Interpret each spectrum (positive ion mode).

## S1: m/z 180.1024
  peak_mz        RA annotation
  58.0656      0.14  C3H8N+
  70.9422      0.10
  73.0288      0.04
  75.0219      0.03
  75.9970      0.04
  84.9601      0.05
 111.9686      0.62
 120.0811      1.00 C8H10N+ phenylalanine immonium
 121.0651      0.13 C8H9O+ loss of C2H5NO
 121.0846      0.11
 127.0397      0.03
 129.9794      0.15
 139.9636      0.17
 157.9741      0.10
 163.0392      0.08
 180.1023      0.07 precursor
Result: Best structure, with high confidence: Methyl l-phenylalaninate, COC(=O)C(N)Cc1ccccc1 (C10H13NO2, [M+H]+). Class: Carboxylic acids and derivatives. (p = 0.98). RT = 90 s.
Chance of each structure for C10H13NO2 [M+H]+: Methyl l-phenylalaninate, COC(=O)C(N)Cc1ccccc1 (98%); other (2%)

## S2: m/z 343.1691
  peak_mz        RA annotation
  66.9829      0.07
  77.9880      0.07
  80.9480      0.16
 113.1239      0.08
 146.0605      0.13 C9H8NO+
 147.0681      0.13 C9H9NO+•
 152.0532      0.18 C8H10NS+
 180.0483      0.73 C9H10NOS+
 182.0638      0.18 C9H12NOS+
 238.1242      0.08
 251.0854      0.10
 269.0959      1.00 C12H17N2O3S+ loss of C4H10O
 270.0991      0.22
 300.7359      0.08
 325.1587      0.12 C16H25N2O3S+ loss of H2O
 343.1688      0.51 precursor
Result: Ion C16H27N2O4S+, likely [M+H]+ of C16H26N2O4S; structure open. Class: Carboxylic acids and derivatives. (p = 0.94). RT = 50 s

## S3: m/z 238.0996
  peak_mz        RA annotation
  55.0548      0.01   C4H7+
  56.0500      0.01  C3H6N+
  70.0655      0.01  C4H8N+
  71.0733      0.04
  72.0812      0.05 C4H10N+
 131.0734      0.07 C9H9N+•
 139.0314      0.12 C8H8Cl+ loss of C5H9NO
 141.0285      0.01
 166.0421      0.08 C9H9ClN+ loss of C4H8O
 167.0262      0.03 C9H8ClO+ loss of C4H9N
 167.0501      0.12 C9H10ClN+•
 168.0392      0.01
 168.0582      0.01 C9H11ClN+ loss of C4H6O
 169.0471      0.01
 182.0371      0.02 C9H9ClNO+ loss of C4H8
 184.0529      0.01 C9H11ClNO+ loss of C4H6
 220.0889      0.02 C13H15ClN+ loss of H2O
 238.0997      1.00 precursor
Result: Composition C13H17ClNO+; not identified further. Class: Oxazinanes. (p = 1.00). RT = 161 s

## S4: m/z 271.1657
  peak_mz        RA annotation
  55.0548      0.09   C4H7+
  83.0605      0.09 C4H7N2+
  83.0857      0.05  C6H11+
  84.0446      0.33 C4H6NO+
  84.9599      0.04
  86.0966      0.07
  90.9767      0.17
  97.1013      0.13  C7H13+
 101.0711      0.18 C4H9N2O+
 125.0963      0.26 C8H13O+
 126.1280      0.05
 129.0662      0.29 C5H9N2O2+
 130.0503      1.00 C5H8NO3+
 133.0649      0.05
 142.1234      0.14 C8H16NO+
 147.0768      0.43 C5H11N2O3+
 192.1387      0.07
 271.1654      0.08 precursor
Result: Lipid FA 8:1 amide of glutamine (C13H22N2O4, [M+H]+), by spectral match. The chain is known only by its carbons and double bonds. RT = 181 s

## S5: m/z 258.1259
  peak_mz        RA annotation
  57.0704      0.04
  85.0286      0.04 C4H5O2+
 167.0261      0.04
 184.0529      1.00 C9H11ClNO+ loss of C4H10O
 185.0562      0.12
 186.0500      0.20
 240.1151      0.07 C13H19ClNO+ loss of H2O
 258.1257      0.09 precursor
Result: Ion C13H21ClNO2+, likely [M+H]+ of C13H20ClNO2; structure open. (p = 0.98). RT = 138 s.
Chance of each structure for C13H20ClNO2 [M+H]+: CC(NC(C)(C)C)C(O)c1ccc(O)c(Cl)c1 (45%); other (55%)

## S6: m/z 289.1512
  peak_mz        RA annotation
  72.0811      0.66 C4H10N+
  73.0845      0.07
  80.9481      0.15
  87.0554      0.26 C3H7N2O+
  90.9768      0.72
 115.0505      0.56 C4H7N2O2+
 118.0864      0.64 C5H12NO2+
 127.0506      0.22 C5H7N2O2+
 129.1026      0.84 C6H13N2O+
 157.0974      0.12 C7H13N2O2+
 159.0279      0.62 C4H5N3O4+•
 164.9208      0.25
 172.0719      0.25 C6H10N3O3+
 175.1082      1.00 C7H15N2O3+
 176.0660      0.12 C5H10N3O4+
 220.9350      0.17
 243.1454      0.08 C10H19N4O3+ loss of CH2O2
 271.1405      0.16 C11H19N4O4+ loss of H2O
Result: Ion C11H21N4O5+, likely [M+H]+ of C11H20N4O5; structure open. Class: Polypeptides. (p = 0.97). RT = 24 s.
Chance of each structure for C11H20N4O5 [M+H]+: CC(C)C(NC(=O)CNC(=O)CNC(=O)CN)C(=O)O (in silico) (22%); other (78%)

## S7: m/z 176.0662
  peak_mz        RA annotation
  60.0449      0.02 C2H6NO+
  60.0561      0.14
  70.0655      0.18  C4H8N+
  71.0688      0.01
  72.0811      0.07 C4H10N+
 112.0872      0.01
 113.0712      0.03
 115.0869      0.01
 116.0709      0.12
 117.0743      0.01
 118.0865      0.05
 129.1026      0.05
 130.0979      0.05
 130.1231      0.01
 158.0926      0.04
 159.0766      0.05
 159.9984      0.01
 176.0662      1.00 precursor
Result: Composition C5H10N3O4+; not identified further. Possibly formed in the source. (p = 0.91). RT = 22 s

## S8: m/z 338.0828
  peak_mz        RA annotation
  57.0704      0.07   C4H9+
 184.0529      1.00 C9H11ClNO+
 185.0564      0.10
 186.0500      0.16 C12H10S+•
 264.0095      0.27 C9H11ClNO4S+ loss of C4H10O
 266.0062      0.06
 282.0200      0.13 C9H13ClNO5S+ loss of C4H8
 338.0825      0.08 precursor
Result: Ion C13H21ClNO5S+, likely [M+H]+ of C13H20ClNO5S; structure open. Class: Organic sulfuric acids and derivatives. (p = 0.99). RT = 138 s

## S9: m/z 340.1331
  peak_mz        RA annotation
  69.0451      0.08 C3H5N2+
  78.9023      0.05
  80.9481      0.06
  91.8904      0.07
  91.8930      0.05
 107.0494      0.14  C7H7O+
 110.0718      0.07 C5H8N3+
 122.0605      0.06 C7H8NO+
 143.0646      0.05 C6H11N2S+
 160.0428      0.09 C6H10NO2S+
 163.0871      0.06 C9H11N2O+
 189.0698      1.00 C7H13N2O2S+
 190.0732      0.07
 229.0645      0.13 C9H13N2O3S+
 244.7505      0.05
 305.0964      0.06 C15H17N2O3S+ loss of H2O + NH3
 323.1068      0.56 C15H19N2O4S+ loss of NH3
 324.1106      0.09
Result: Composition C15H22N3O4S+; not identified further. Class: Carboxylic acids and derivatives. (p = 1.00). RT = 36 s

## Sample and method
Source: Homo sapiens
Acquired on: Q Exactive
Study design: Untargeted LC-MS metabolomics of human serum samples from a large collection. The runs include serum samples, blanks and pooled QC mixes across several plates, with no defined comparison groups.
Material: serum
Title: U19 T1000 Serum Untargeted Metabolomics
Tags: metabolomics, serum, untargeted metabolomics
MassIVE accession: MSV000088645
